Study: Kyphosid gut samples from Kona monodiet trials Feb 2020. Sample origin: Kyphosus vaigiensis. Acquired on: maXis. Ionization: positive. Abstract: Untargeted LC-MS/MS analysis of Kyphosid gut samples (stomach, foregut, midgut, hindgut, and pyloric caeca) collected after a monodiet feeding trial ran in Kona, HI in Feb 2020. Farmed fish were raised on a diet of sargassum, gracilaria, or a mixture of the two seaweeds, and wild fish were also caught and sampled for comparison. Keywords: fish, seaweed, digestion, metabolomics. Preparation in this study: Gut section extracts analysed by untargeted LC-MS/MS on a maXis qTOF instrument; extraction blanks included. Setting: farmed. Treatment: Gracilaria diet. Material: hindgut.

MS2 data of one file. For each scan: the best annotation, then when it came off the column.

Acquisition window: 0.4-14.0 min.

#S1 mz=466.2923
81.0597 3
155.0056 5
294.2770 15
295.2832 4
325.2731 100 C20H37O3+ (C2H8NO4P lost)
326.2765 26
420.2220 3
#S2 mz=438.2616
109.0946 5
121.0948 5
149.1279 4
155.0038 6
173.0170 4
266.2460 15
267.2495 5
297.2411 100 C18H33O3+ (C2H8NO4P lost)
298.2440 25
#S3 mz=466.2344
120.0728 6
143.1093 5
271.1461 7
273.1208 7
281.1271 5 C17H17N2O2+ (C9H15NO3 lost)
299.1384 100 C17H19N2O3+ (C9H13NO2 lost)
300.1391 24
301.1541 8 C17H21N2O3+ (C9H11NO2 lost)
333.0584 6
343.1609 5
348.2125 7
406.2136 15 C24H28N3O3+ (C2H4O2 lost)
407.2154 9
466.2328 65 precursor
#S4 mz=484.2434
152.0652 8
166.0809 11
180.0966 9
194.0784 5
271.1437 13 C16H19N2O2+
299.1376 11 C17H19N2O3+ (C9H15NO3 lost)
313.1572 4 C23H21O+ (C3H13N3O5 lost)
330.1551 4
331.1646 31 C18H23N2O4+ (C8H11NO2 lost)
332.1660 7
341.1526 4
358.1534 13 C19H22N2O5+•
359.1597 100 C19H23N2O5+ (C7H11NO lost)
360.1635 20
#S5 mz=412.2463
98.9766 3
123.1103 4
147.0757 3
155.0064 4
173.0911 3
240.2305 20
271.2255 100 C16H31O3+ (C2H8NO4P lost)
272.2282 23
273.2281 4
#S6 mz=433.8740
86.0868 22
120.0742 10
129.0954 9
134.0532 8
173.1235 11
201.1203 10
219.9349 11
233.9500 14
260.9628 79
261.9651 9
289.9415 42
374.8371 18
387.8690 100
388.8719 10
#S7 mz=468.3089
97.0918 5
109.0948 4
155.0046 6
296.2930 16
297.2394 6
297.2951 4
299.2577 14 C18H35O3+ (C4H12NO4P lost)
327.2886 100 C20H39O3+ (C2H8NO4P lost)
328.2933 20
#S8 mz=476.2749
120.9590 9
176.9894 4
194.9986 12
299.2564 3
313.2725 46 C19H37O3+ (C2H7NNaO4P lost)
314.2764 10
353.2652 5 C19H38NaO4+ (C2H6NO3P lost)
415.2215 15 C19H37NaO6P+ (C2H7NO lost)
416.2254 4
433.2321 100 C19H39NaO7P+ (C2H5N lost)
434.2352 27
435.2388 5
476.2736 5 precursor
#S9 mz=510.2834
88.0296 5
95.0774 6
98.9761 7
104.0987 12
155.0049 18
173.0173 13
184.0694 40
196.0710 8
233.2234 4
251.2350 4
325.2726 100 C20H37O3+ (C3H8NO6P lost)
326.2770 21
327.2789 4
338.2671 11
#S10 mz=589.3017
180.0972 3
285.1220 7 C16H17N2O3+
286.1299 4
297.1242 5 C17H17N2O3+
299.1377 3
343.1666 4
392.1972 6 C23H26N3O3+ (C10H15NO3 lost)
450.2021 50 C25H28N3O5+ (C8H13NO lost)
451.2075 16
464.2186 100 C26H30N3O5+ (C7H11NO lost)
465.2244 48
466.2269 12
589.3027 16 precursor
#S11 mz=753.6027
135.1108 6
149.1272 11
163.1432 9
177.1602 8
195.1342 12
209.1501 7
249.1835 9
263.2000 7 C17H27O2+
323.2730 9 C24H35+
341.2833 19 C24H37O+
342.2864 5
359.2940 100 C24H39O2+
360.2978 25
361.3024 5

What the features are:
S1 (466.2923): LPE 17:1, C22H44NO7P, [M+H]+; lysophosphatidylethanolamine by its class-specific fragments. Retention time: 6.3 min.
S2 (438.2616): Level 3: LPE 15:1 | C20H40NO7P | [M+H]+. Double-bond position and branching are not determined. Retention time: 5.8 min.
S3 (466.2344): Ion formula C26H32N3O5+; adduct and structure open. Class: Tetrapyrroles and derivatives. Retention time: 4.7 min.
S4 (484.2434): Ion formula C26H34N3O6+; adduct and structure open. Retention time: 4.9 min.
S5 (412.2463): lysophosphatidylethanolamine; LPE 13:0; C18H38NO7P; [M+H]+. Retention time: 5.6 min.
S6 (433.8740): C9H9I2NO3, [M+H]+: 3,5-diiodo-l-tyrosine or an isomer (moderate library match). NC(Cc1cc(I)c(O)c(I)c1)C(=O)O. Compound class: Carboxylic acids and derivatives. Retention time: 3.6 min.
S7 (468.3089): Level 3: LPE 17:0 | C22H46NO7P | [M+H]+. Retention time: 6.7 min.
S8 (476.2749): C21H44NO7P, [M+Na]+: LPE 16:0 or an isomer (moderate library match). Belongs to lysophosphatidylethanolamine. Retention time: 6.4 min.
S9 (510.2834): Ion formula C23H45NO9P+; adduct and structure open. Class: Glycerophospholipids. Retention time: 6.4 min.
S10 (589.3017): Likely formula C33H40N4O6 ([M+H]+, ion C33H41N4O6+). Class: Tetrapyrroles and derivatives. Retention time: 4.9 min.
Structure candidates for C33H40N4O6 [M+H]+, most likely first: CC=C1C(=CC2=NC(=Cc3[nH]c(CC4NC(=O)C(CC)=C4C)c(C)c3CCC(=O)O)C(CCC(=O)O)=C2C)NC(=O)C1C (in silico) 13%; other 87%
S11 (753.6027): Level 2: Lithocholic acid | C24H40O3 | [2M+H]+ | CC(CCC(=O)O)C1CCC2C3CCC4CC(O)CCC4(C)C3CCC12C. Retention time: 7.2 min.
